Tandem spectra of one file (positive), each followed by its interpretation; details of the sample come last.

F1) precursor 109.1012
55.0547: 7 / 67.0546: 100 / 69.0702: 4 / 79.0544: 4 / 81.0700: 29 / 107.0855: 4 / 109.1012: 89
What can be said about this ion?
The ion is C8H13+. Eluted at 265 s.
Annotated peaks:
- m/z 55.0547 C4H7+
- m/z 67.0546 C5H7+
- m/z 79.0544 C6H7+
- m/z 81.0700 C6H9+
- m/z 109.1012 C8H13+ precursor

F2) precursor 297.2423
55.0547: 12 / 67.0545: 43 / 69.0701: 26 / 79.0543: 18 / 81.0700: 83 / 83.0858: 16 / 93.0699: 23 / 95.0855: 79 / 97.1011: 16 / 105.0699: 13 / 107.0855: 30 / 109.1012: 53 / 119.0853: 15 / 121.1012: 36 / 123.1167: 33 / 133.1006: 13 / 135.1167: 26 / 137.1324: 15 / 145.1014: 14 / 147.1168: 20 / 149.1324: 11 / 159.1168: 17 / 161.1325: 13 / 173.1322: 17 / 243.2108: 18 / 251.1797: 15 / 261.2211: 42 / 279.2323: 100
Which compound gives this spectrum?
The ion is C18H33O3+. Eluted at 263 s.
Annotated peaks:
- m/z 55.0547 C4H7+
- m/z 67.0545 C5H7+
- m/z 69.0701 C5H9+
- m/z 79.0543 C6H7+
- m/z 81.0700 C6H9+
- m/z 83.0858 C6H11+
- m/z 93.0699 C7H9+
- m/z 95.0855 C7H11+
- m/z 97.1011 C7H13+
- m/z 105.0699 C8H9+
- m/z 107.0855 C8H11+
- m/z 109.1012 C8H13+
- m/z 119.0853 C9H11+
- m/z 123.1167 C9H15+
- m/z 133.1006 C10H13+
- m/z 137.1324 C10H17+
- m/z 145.1014 C11H13+
- m/z 147.1168 C11H15+
- m/z 149.1324 C11H17+
- m/z 159.1168 C12H15+
- m/z 161.1325 C12H17+
- m/z 243.2108 C18H27+
- m/z 261.2211 C18H29O+
- m/z 279.2323 C18H31O2+

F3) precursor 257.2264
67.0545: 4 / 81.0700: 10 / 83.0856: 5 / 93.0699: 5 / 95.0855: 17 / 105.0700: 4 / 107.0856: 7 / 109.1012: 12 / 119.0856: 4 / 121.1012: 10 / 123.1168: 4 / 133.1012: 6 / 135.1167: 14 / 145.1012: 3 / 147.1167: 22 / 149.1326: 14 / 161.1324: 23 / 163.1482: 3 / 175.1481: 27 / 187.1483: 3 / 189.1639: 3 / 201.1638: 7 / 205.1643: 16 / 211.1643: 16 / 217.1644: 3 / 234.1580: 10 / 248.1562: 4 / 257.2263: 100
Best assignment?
The ion is C19H29+. Eluted at 258 s.
Annotated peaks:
- m/z 67.0545 C5H7+
- m/z 81.0700 C6H9+
- m/z 83.0856 C6H11+
- m/z 93.0699 C7H9+
- m/z 95.0855 C7H11+
- m/z 105.0700 C8H9+
- m/z 107.0856 C8H11+
- m/z 109.1012 C8H13+
- m/z 119.0856 C9H11+
- m/z 123.1168 C9H15+
- m/z 133.1012 C10H13+
- m/z 145.1012 C11H13+
- m/z 147.1167 C11H15+
- m/z 149.1326 C11H17+
- m/z 161.1324 C12H17+
- m/z 163.1482 C12H19+
- m/z 175.1481 C13H19+
- m/z 187.1483 C14H19+
- m/z 189.1639 C14H21+
- m/z 201.1638 C15H21+
- m/z 257.2263 C19H29+ precursor
Chance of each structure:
- 12% Androstane-3,17-diol, CC12CCC3C(CCC4CC(O)CCC43C)C1CCC2O as [M+H-2H2O]+
- 9% CC12CCCC1C1CC=C3CC(O)CCC3(C)C1CC2 as [M+H-H2O]+
- 9% CC12CCCC=C1CCC1C2CCC2(C)C(O)CCC12 as [M+H-H2O]+
- 70% not listed

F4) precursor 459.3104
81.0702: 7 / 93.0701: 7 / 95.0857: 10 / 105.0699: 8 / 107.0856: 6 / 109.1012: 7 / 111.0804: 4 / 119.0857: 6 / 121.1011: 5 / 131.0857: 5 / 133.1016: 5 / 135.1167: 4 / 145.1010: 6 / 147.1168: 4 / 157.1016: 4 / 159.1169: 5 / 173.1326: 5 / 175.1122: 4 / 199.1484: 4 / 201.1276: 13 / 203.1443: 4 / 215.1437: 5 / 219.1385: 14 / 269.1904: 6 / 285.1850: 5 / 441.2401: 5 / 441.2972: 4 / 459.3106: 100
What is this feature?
The ion is C28H43O5+. Eluted at 259 s.
Annotated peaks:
- m/z 81.0702 C6H9+
- m/z 93.0701 C7H9+
- m/z 95.0857 C7H11+
- m/z 105.0699 C8H9+
- m/z 107.0856 C8H11+
- m/z 109.1012 C8H13+
- m/z 111.0804 C7H11O+
- m/z 119.0857 C9H11+
- m/z 131.0857 C10H11+
- m/z 133.1016 C10H13+
- m/z 145.1010 C11H13+
- m/z 147.1168 C11H15+
- m/z 157.1016 C12H13+
- m/z 159.1169 C12H15+
- m/z 173.1326 C13H17+
- m/z 175.1122 C12H15O+
- m/z 199.1484 C15H19+
- m/z 201.1276 C14H17O+
- m/z 215.1437 C15H19O+
- m/z 219.1385 C14H19O2+
- m/z 269.1904 C19H25O+
- m/z 285.1850 C19H25O2+
- m/z 459.3106 C28H43O5+ precursor

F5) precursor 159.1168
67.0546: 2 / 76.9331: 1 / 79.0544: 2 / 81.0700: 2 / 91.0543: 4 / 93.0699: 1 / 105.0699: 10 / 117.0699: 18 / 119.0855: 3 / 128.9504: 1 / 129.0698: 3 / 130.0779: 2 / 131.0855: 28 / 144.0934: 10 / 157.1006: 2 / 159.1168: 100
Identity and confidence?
The ion is C12H15+. Eluted at 261 s.
Annotated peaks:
- m/z 67.0546 C5H7+
- m/z 79.0544 C6H7+
- m/z 81.0700 C6H9+
- m/z 91.0543 C7H7+
- m/z 93.0699 C7H9+
- m/z 105.0699 C8H9+
- m/z 117.0699 C9H9+
- m/z 119.0855 C9H11+
- m/z 129.0698 C10H9+
- m/z 131.0855 C10H11+
- m/z 144.0934 C11H12+•
- m/z 159.1168 C12H15+ precursor

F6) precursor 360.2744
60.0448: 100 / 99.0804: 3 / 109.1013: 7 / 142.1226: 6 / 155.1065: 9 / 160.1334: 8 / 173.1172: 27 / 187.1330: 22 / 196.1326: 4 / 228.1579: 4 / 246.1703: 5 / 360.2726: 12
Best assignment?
The ion is C19H38NO5+. Eluted at 263 s.
Annotated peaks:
- m/z 60.0448 C2H6NO+
- m/z 109.1013 C8H13+
- m/z 142.1226 C8H16NO+
- m/z 155.1065 C9H15O2+
- m/z 160.1334 C8H18NO2+
- m/z 173.1172 C9H17O3+
- m/z 187.1330 C10H19O3+
- m/z 196.1326 C11H18NO2+
- m/z 246.1703 C12H24NO4+
- m/z 360.2726 C19H38NO5+ precursor

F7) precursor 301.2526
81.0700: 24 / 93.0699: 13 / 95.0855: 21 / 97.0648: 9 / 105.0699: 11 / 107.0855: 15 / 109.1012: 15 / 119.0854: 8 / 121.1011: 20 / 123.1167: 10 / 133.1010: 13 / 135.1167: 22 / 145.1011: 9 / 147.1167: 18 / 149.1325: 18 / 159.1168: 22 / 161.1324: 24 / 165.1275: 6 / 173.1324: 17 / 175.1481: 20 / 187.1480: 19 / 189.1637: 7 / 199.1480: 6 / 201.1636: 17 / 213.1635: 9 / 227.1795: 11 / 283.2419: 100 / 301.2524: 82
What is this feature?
The ion is C21H33O+. Likely class: Steroids and steroid derivatives. Eluted at 260 s.
Annotated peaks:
- m/z 81.0700 C6H9+
- m/z 93.0699 C7H9+
- m/z 95.0855 C7H11+
- m/z 97.0648 C6H9O+
- m/z 105.0699 C8H9+
- m/z 107.0855 C8H11+
- m/z 109.1012 C8H13+
- m/z 119.0854 C9H11+
- m/z 123.1167 C9H15+
- m/z 133.1010 C10H13+
- m/z 145.1011 C11H13+
- m/z 147.1167 C11H15+
- m/z 149.1325 C11H17+
- m/z 159.1168 C12H15+
- m/z 161.1324 C12H17+
- m/z 165.1275 C11H17O+
- m/z 173.1324 C13H17+
- m/z 175.1481 C13H19+
- m/z 187.1480 C14H19+
- m/z 189.1637 C14H21+
- m/z 199.1480 C15H19+
- m/z 201.1636 C15H21+
- m/z 213.1635 C16H21+
- m/z 227.1795 C17H23+
- m/z 283.2419 C21H31+
- m/z 301.2524 C21H33O+ precursor

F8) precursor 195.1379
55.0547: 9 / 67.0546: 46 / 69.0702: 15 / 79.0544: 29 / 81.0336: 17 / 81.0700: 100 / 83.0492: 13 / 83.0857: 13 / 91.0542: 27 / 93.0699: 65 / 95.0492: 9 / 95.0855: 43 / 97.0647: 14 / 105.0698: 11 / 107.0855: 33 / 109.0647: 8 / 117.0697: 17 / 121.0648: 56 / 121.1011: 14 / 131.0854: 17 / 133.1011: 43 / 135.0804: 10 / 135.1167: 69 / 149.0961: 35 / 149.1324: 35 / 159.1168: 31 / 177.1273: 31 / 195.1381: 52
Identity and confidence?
The ion is C12H19O2+. Eluted at 264 s.
Annotated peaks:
- m/z 55.0547 C4H7+
- m/z 67.0546 C5H7+
- m/z 69.0702 C5H9+
- m/z 79.0544 C6H7+
- m/z 81.0336 C5H5O+
- m/z 81.0700 C6H9+
- m/z 83.0492 C5H7O+
- m/z 83.0857 C6H11+
- m/z 91.0542 C7H7+
- m/z 93.0699 C7H9+
- m/z 95.0492 C6H7O+
- m/z 95.0855 C7H11+
- m/z 97.0647 C6H9O+
- m/z 105.0698 C8H9+
- m/z 107.0855 C8H11+
- m/z 109.0647 C7H9O+
- m/z 117.0697 C9H9+
- m/z 121.0648 C8H9O+
- m/z 131.0854 C10H11+
- m/z 133.1011 C10H13+
- m/z 135.0804 C9H11O+
- m/z 149.0961 C10H13O+
- m/z 149.1324 C11H17+
- m/z 159.1168 C12H15+
- m/z 177.1273 C12H17O+
- m/z 195.1381 C12H19O2+ precursor

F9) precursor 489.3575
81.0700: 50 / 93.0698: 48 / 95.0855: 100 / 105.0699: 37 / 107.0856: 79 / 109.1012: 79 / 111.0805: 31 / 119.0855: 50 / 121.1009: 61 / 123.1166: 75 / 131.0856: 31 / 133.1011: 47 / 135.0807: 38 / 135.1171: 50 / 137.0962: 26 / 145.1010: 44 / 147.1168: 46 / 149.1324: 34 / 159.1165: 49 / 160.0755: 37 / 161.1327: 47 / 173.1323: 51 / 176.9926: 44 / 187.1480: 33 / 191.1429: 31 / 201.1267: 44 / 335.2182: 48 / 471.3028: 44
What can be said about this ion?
The ion is C30H49O5+. Likely class: Prenol lipids. Eluted at 256 s.
Annotated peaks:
- m/z 81.0700 C6H9+
- m/z 93.0698 C7H9+
- m/z 95.0855 C7H11+
- m/z 105.0699 C8H9+
- m/z 107.0856 C8H11+
- m/z 109.1012 C8H13+
- m/z 111.0805 C7H11O+
- m/z 119.0855 C9H11+
- m/z 123.1166 C9H15+
- m/z 131.0856 C10H11+
- m/z 133.1011 C10H13+
- m/z 135.0807 C9H11O+
- m/z 137.0962 C9H13O+
- m/z 145.1010 C11H13+
- m/z 147.1168 C11H15+
- m/z 149.1324 C11H17+
- m/z 159.1165 C12H15+
- m/z 161.1327 C12H17+
- m/z 173.1323 C13H17+
- m/z 187.1480 C14H19+
- m/z 191.1429 C13H19O+
- m/z 201.1267 C14H17O+

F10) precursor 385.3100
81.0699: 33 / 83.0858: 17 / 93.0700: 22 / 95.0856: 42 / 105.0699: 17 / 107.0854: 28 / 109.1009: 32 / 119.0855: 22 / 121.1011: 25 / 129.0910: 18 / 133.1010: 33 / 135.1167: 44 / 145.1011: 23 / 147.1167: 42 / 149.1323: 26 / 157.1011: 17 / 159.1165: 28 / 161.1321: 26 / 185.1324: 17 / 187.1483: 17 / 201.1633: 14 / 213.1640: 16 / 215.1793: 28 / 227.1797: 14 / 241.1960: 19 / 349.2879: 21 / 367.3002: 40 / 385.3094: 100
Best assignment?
The ion is C26H41O2+. Likely class: Steroids and steroid derivatives. Eluted at 258 s.
Annotated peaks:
- m/z 81.0699 C6H9+
- m/z 83.0858 C6H11+
- m/z 93.0700 C7H9+
- m/z 95.0856 C7H11+
- m/z 105.0699 C8H9+
- m/z 107.0854 C8H11+
- m/z 109.1009 C8H13+
- m/z 119.0855 C9H11+
- m/z 129.0910 C7H13O2+
- m/z 133.1010 C10H13+
- m/z 145.1011 C11H13+
- m/z 147.1167 C11H15+
- m/z 149.1323 C11H17+
- m/z 157.1011 C12H13+
- m/z 159.1165 C12H15+
- m/z 161.1321 C12H17+
- m/z 185.1324 C14H17+
- m/z 187.1483 C14H19+
- m/z 201.1633 C15H21+
- m/z 213.1640 C16H21+
- m/z 215.1793 C16H23+
- m/z 227.1797 C17H23+
- m/z 349.2879 C26H37+
- m/z 367.3002 C26H39O+
- m/z 385.3094 C26H41O2+ precursor

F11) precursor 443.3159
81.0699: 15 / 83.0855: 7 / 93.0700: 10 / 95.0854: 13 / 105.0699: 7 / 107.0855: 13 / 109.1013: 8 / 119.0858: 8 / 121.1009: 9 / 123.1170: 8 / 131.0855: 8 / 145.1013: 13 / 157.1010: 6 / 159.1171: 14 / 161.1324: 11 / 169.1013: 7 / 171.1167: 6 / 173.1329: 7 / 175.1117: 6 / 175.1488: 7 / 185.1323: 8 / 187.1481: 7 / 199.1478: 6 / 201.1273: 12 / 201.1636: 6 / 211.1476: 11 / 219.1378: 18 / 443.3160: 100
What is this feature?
The ion is C28H43O4+. Eluted at 269 s.
Annotated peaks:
- m/z 81.0699 C6H9+
- m/z 83.0855 C6H11+
- m/z 93.0700 C7H9+
- m/z 95.0854 C7H11+
- m/z 105.0699 C8H9+
- m/z 107.0855 C8H11+
- m/z 109.1013 C8H13+
- m/z 119.0858 C9H11+
- m/z 123.1170 C9H15+
- m/z 131.0855 C10H11+
- m/z 145.1013 C11H13+
- m/z 157.1010 C12H13+
- m/z 159.1171 C12H15+
- m/z 161.1324 C12H17+
- m/z 169.1013 C13H13+
- m/z 171.1167 C13H15+
- m/z 173.1329 C13H17+
- m/z 175.1117 C12H15O+
- m/z 175.1488 C13H19+
- m/z 185.1323 C14H17+
- m/z 187.1481 C14H19+
- m/z 199.1478 C15H19+
- m/z 201.1273 C14H17O+
- m/z 201.1636 C15H21+
- m/z 211.1476 C16H19+
- m/z 219.1378 C14H19O2+
- m/z 443.3160 C28H43O4+ precursor
Chance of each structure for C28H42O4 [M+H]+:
- 10% Triptocalline A, CC1=C2CCC3C(C)(CCC4(C)C5CC(C)C(=O)C(O)C5(C)CCC34C)C2CC(O)C1=O
- 90% not listed

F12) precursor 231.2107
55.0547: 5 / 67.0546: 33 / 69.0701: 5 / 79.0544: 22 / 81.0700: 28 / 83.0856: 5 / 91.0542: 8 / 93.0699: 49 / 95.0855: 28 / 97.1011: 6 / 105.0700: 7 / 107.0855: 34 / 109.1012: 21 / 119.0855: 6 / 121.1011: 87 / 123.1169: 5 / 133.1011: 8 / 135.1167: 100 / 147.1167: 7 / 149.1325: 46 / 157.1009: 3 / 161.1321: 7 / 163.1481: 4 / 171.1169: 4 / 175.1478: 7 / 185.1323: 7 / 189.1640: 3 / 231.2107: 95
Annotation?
The ion is C17H27+. Eluted at 255 s.
Annotated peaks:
- m/z 55.0547 C4H7+
- m/z 67.0546 C5H7+
- m/z 69.0701 C5H9+
- m/z 79.0544 C6H7+
- m/z 81.0700 C6H9+
- m/z 83.0856 C6H11+
- m/z 91.0542 C7H7+
- m/z 93.0699 C7H9+
- m/z 95.0855 C7H11+
- m/z 97.1011 C7H13+
- m/z 105.0700 C8H9+
- m/z 107.0855 C8H11+
- m/z 109.1012 C8H13+
- m/z 119.0855 C9H11+
- m/z 123.1169 C9H15+
- m/z 133.1011 C10H13+
- m/z 147.1167 C11H15+
- m/z 149.1325 C11H17+
- m/z 161.1321 C12H17+
- m/z 163.1481 C12H19+
- m/z 175.1478 C13H19+
- m/z 231.2107 C17H27+ precursor

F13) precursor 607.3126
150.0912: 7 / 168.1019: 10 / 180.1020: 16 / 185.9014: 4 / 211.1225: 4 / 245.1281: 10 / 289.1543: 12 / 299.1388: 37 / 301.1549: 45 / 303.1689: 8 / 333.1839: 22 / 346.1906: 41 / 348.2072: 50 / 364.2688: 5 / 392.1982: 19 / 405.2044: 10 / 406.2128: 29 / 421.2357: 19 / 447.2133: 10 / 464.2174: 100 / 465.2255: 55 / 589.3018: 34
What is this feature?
C33H43N4O7+; most likely C33H42N4O7 as [M+H]+. No structure assigned. Likely class: Tetrapyrroles and derivatives. Eluted at 262 s.
Annotated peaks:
- m/z 150.0912 C9H12NO+
- m/z 168.1019 C9H14NO2+
- m/z 180.1020 C10H14NO2+
- m/z 211.1225 C14H15N2+
- m/z 245.1281 C14H17N2O2+
- m/z 289.1543 C16H21N2O3+
- m/z 299.1388 C17H19N2O3+
- m/z 301.1549 C17H21N2O3+
- m/z 333.1839 C23H25O2+
- m/z 346.1906 C22H24N3O+
- m/z 348.2072 C22H26N3O+
- m/z 392.1982 C25H28O4+•
- m/z 405.2044 C24H27N3O3+•
- m/z 406.2128 C24H28N3O3+
- m/z 421.2357 C25H31N3O3+•
- m/z 447.2133 C23H31N2O7+
- m/z 464.2174 C26H30N3O5+
- m/z 465.2255 C26H31N3O5+•
- m/z 589.3018 C33H41N4O6+

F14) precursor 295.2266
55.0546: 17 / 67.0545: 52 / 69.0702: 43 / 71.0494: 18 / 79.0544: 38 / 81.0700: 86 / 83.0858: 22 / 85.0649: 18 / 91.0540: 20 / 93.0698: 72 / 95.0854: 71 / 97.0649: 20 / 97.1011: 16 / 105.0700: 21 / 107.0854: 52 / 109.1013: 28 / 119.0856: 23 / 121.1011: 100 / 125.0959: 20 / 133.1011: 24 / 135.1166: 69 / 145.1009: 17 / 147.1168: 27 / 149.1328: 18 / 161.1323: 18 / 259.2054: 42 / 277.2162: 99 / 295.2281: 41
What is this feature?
The ion is C18H31O3+. Eluted at 252 s.
Annotated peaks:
- m/z 55.0546 C4H7+
- m/z 67.0545 C5H7+
- m/z 69.0702 C5H9+
- m/z 71.0494 C4H7O+
- m/z 79.0544 C6H7+
- m/z 81.0700 C6H9+
- m/z 83.0858 C6H11+
- m/z 85.0649 C5H9O+
- m/z 91.0540 C7H7+
- m/z 93.0698 C7H9+
- m/z 95.0854 C7H11+
- m/z 97.0649 C6H9O+
- m/z 97.1011 C7H13+
- m/z 105.0700 C8H9+
- m/z 107.0854 C8H11+
- m/z 109.1013 C8H13+
- m/z 119.0856 C9H11+
- m/z 125.0959 C8H13O+
- m/z 133.1011 C10H13+
- m/z 145.1009 C11H13+
- m/z 147.1168 C11H15+
- m/z 149.1328 C11H17+
- m/z 161.1323 C12H17+
- m/z 259.2054 C18H27O+
- m/z 277.2162 C18H29O2+
- m/z 295.2281 C18H31O3+ precursor

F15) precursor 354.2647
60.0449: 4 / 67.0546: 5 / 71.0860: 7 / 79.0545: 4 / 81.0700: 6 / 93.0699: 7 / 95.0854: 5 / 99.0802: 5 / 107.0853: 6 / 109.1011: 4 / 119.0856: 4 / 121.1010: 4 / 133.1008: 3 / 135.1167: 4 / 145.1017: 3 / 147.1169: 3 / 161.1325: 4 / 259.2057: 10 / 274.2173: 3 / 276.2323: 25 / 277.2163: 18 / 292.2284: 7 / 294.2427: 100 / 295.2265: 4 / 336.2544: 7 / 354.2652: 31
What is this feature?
The ion is C20H36NO4+. Eluted at 254 s.
Annotated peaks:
- m/z 67.0546 C5H7+
- m/z 71.0860 C5H11+
- m/z 81.0700 C6H9+
- m/z 93.0699 C7H9+
- m/z 95.0854 C7H11+
- m/z 99.0802 C6H11O+
- m/z 107.0853 C8H11+
- m/z 259.2057 C18H27O+
- m/z 276.2323 C18H30NO+
- m/z 277.2163 C18H29O2+
- m/z 294.2427 C18H32NO2+
- m/z 354.2652 C20H36NO4+ precursor

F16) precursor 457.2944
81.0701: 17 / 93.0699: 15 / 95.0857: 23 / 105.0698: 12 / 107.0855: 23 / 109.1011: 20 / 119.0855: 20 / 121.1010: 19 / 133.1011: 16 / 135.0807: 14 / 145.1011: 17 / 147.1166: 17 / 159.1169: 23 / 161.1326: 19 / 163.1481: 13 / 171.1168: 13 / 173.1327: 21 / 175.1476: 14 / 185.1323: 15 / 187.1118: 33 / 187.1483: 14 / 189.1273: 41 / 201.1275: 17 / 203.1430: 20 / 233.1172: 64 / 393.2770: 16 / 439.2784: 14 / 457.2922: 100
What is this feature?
The ion is C28H41O5+. Eluted at 263 s.
Annotated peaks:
- m/z 81.0701 C6H9+
- m/z 93.0699 C7H9+
- m/z 95.0857 C7H11+
- m/z 105.0698 C8H9+
- m/z 107.0855 C8H11+
- m/z 109.1011 C8H13+
- m/z 119.0855 C9H11+
- m/z 133.1011 C10H13+
- m/z 135.0807 C9H11O+
- m/z 145.1011 C11H13+
- m/z 147.1166 C11H15+
- m/z 159.1169 C12H15+
- m/z 161.1326 C12H17+
- m/z 163.1481 C12H19+
- m/z 171.1168 C13H15+
- m/z 173.1327 C13H17+
- m/z 175.1476 C13H19+
- m/z 185.1323 C14H17+
- m/z 187.1118 C13H15O+
- m/z 187.1483 C14H19+
- m/z 189.1273 C13H17O+
- m/z 201.1275 C14H17O+
- m/z 203.1430 C14H19O+
- m/z 233.1172 C14H17O3+
- m/z 457.2922 C28H41O5+ precursor

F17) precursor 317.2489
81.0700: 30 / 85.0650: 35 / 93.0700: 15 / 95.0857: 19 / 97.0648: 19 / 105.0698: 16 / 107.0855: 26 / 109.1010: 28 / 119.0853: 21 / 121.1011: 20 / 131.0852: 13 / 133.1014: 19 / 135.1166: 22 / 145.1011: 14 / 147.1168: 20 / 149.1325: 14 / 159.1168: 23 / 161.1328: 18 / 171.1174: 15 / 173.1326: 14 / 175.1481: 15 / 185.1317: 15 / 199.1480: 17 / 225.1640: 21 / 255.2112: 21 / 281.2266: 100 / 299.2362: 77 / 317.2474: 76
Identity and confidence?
The ion is C21H33O2+. Likely class: Steroids and steroid derivatives. Eluted at 267 s.
Annotated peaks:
- m/z 81.0700 C6H9+
- m/z 85.0650 C5H9O+
- m/z 93.0700 C7H9+
- m/z 95.0857 C7H11+
- m/z 97.0648 C6H9O+
- m/z 105.0698 C8H9+
- m/z 107.0855 C8H11+
- m/z 109.1010 C8H13+
- m/z 119.0853 C9H11+
- m/z 131.0852 C10H11+
- m/z 133.1014 C10H13+
- m/z 145.1011 C11H13+
- m/z 147.1168 C11H15+
- m/z 149.1325 C11H17+
- m/z 159.1168 C12H15+
- m/z 161.1328 C12H17+
- m/z 171.1174 C13H15+
- m/z 173.1326 C13H17+
- m/z 175.1481 C13H19+
- m/z 185.1317 C14H17+
- m/z 199.1480 C15H19+
- m/z 255.2112 C19H27+
- m/z 281.2266 C21H29+
- m/z 299.2362 C21H31O+
- m/z 317.2474 C21H33O2+ precursor

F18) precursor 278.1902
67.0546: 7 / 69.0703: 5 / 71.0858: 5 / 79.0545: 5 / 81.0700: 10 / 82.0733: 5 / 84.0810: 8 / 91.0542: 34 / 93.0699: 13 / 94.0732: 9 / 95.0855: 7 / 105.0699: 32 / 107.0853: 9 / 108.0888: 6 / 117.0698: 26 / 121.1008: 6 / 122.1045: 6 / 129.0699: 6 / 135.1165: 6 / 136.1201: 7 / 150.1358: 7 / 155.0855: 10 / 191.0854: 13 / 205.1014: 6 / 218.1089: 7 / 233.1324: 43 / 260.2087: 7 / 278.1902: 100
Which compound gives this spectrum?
Formula C20H23N, ion [M+H]+. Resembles Amitriptyline (CN(C)CCC=C1c2ccccc2CCc2ccccc21) but not peak for peak; possibly an isomer. Eluted at 266 s.
Annotated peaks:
- m/z 84.0810 C5H10N+
- m/z 91.0542 C7H7+
- m/z 105.0699 C8H9+
- m/z 117.0698 C9H9+
- m/z 129.0699 C10H9+
- m/z 155.0855 C12H11+
- m/z 191.0854 C15H11+
- m/z 205.1014 C16H13+
- m/z 218.1089 C17H14+•
- m/z 233.1324 C18H17+
- m/z 278.1902 C20H24N+ precursor

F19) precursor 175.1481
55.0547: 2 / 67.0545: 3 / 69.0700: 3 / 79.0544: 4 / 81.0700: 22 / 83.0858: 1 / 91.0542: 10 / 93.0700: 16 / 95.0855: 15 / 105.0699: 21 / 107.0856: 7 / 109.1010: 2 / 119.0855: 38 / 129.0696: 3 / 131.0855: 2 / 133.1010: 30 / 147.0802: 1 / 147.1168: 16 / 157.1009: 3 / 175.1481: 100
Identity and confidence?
The ion is C13H19+. Eluted at 260 s.
Annotated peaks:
- m/z 55.0547 C4H7+
- m/z 67.0545 C5H7+
- m/z 69.0700 C5H9+
- m/z 79.0544 C6H7+
- m/z 81.0700 C6H9+
- m/z 91.0542 C7H7+
- m/z 93.0700 C7H9+
- m/z 95.0855 C7H11+
- m/z 105.0699 C8H9+
- m/z 107.0856 C8H11+
- m/z 109.1010 C8H13+
- m/z 119.0855 C9H11+
- m/z 131.0855 C10H11+
- m/z 133.1010 C10H13+
- m/z 147.1168 C11H15+
- m/z 175.1481 C13H19+ precursor

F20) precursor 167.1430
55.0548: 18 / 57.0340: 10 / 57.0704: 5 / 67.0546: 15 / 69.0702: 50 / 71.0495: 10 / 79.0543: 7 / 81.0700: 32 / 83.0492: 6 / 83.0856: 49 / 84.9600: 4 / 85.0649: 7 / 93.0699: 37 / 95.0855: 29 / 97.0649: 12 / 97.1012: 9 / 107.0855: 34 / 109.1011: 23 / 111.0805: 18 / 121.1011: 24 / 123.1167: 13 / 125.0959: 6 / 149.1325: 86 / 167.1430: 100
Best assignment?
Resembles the [M+H-2H2O]+ spectrum of 12-Hydroxy lauric acid (O=C(O)CCCCCCCCCCCO, m/z 181.1587); the precursor differs by -CH2. That gives C11H19O+. Eluted at 268 s.
Annotated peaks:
- m/z 55.0548 C4H7+
- m/z 57.0340 C3H5O+
- m/z 57.0704 C4H9+
- m/z 67.0546 C5H7+
- m/z 69.0702 C5H9+
- m/z 71.0495 C4H7O+
- m/z 79.0543 C6H7+
- m/z 81.0700 C6H9+
- m/z 83.0492 C5H7O+
- m/z 83.0856 C6H11+
- m/z 85.0649 C5H9O+
- m/z 93.0699 C7H9+
- m/z 95.0855 C7H11+
- m/z 97.0649 C6H9O+
- m/z 97.1012 C7H13+
- m/z 107.0855 C8H11+
- m/z 109.1011 C8H13+
- m/z 111.0805 C7H11O+
- m/z 123.1167 C9H15+
- m/z 125.0959 C8H13O+
- m/z 149.1325 C11H17+
- m/z 167.1430 C11H19O+ precursor

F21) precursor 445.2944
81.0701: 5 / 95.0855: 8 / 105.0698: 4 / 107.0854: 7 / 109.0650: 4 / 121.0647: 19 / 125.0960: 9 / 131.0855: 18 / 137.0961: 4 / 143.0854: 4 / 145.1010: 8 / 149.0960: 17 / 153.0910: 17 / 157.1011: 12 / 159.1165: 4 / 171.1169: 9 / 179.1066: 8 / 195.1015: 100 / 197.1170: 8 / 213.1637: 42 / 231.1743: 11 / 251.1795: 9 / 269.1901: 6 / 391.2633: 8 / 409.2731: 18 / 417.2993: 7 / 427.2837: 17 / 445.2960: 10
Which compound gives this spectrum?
The ion is C27H41O5+. Eluted at 263 s.
Annotated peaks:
- m/z 81.0701 C6H9+
- m/z 95.0855 C7H11+
- m/z 107.0854 C8H11+
- m/z 109.0650 C7H9O+
- m/z 121.0647 C8H9O+
- m/z 125.0960 C8H13O+
- m/z 131.0855 C10H11+
- m/z 137.0961 C9H13O+
- m/z 143.0854 C11H11+
- m/z 145.1010 C11H13+
- m/z 149.0960 C10H13O+
- m/z 153.0910 C9H13O2+
- m/z 157.1011 C12H13+
- m/z 171.1169 C13H15+
- m/z 179.1066 C11H15O2+
- m/z 195.1015 C11H15O3+
- m/z 197.1170 C11H17O3+
- m/z 213.1637 C16H21+
- m/z 231.1743 C16H23O+
- m/z 251.1795 C19H23+
- m/z 269.1901 C19H25O+
- m/z 391.2633 C27H35O2+
- m/z 409.2731 C27H37O3+
- m/z 417.2993 C26H41O4+
- m/z 427.2837 C27H39O4+
- m/z 445.2960 C27H41O5+ precursor

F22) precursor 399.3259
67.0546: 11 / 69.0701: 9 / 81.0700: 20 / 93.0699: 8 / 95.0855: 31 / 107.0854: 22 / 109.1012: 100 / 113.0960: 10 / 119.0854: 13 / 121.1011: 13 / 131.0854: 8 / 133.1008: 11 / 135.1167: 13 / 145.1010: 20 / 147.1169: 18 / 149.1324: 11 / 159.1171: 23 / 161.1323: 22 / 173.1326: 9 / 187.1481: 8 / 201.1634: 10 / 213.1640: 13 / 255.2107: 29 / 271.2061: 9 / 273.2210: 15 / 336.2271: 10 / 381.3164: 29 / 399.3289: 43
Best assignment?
The ion is C27H43O2+. Eluted at 251 s.
Annotated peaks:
- m/z 67.0546 C5H7+
- m/z 69.0701 C5H9+
- m/z 81.0700 C6H9+
- m/z 93.0699 C7H9+
- m/z 95.0855 C7H11+
- m/z 107.0854 C8H11+
- m/z 109.1012 C8H13+
- m/z 113.0960 C7H13O+
- m/z 119.0854 C9H11+
- m/z 131.0854 C10H11+
- m/z 133.1008 C10H13+
- m/z 145.1010 C11H13+
- m/z 147.1169 C11H15+
- m/z 149.1324 C11H17+
- m/z 159.1171 C12H15+
- m/z 161.1323 C12H17+
- m/z 173.1326 C13H17+
- m/z 187.1481 C14H19+
- m/z 201.1634 C15H21+
- m/z 213.1640 C16H21+
- m/z 255.2107 C19H27+
- m/z 271.2061 C19H27O+
- m/z 273.2210 C19H29O+
- m/z 399.3289 C27H43O2+ precursor

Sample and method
Source given for the study: environmental samples
Mass spectrometer: Q Exactive
Method: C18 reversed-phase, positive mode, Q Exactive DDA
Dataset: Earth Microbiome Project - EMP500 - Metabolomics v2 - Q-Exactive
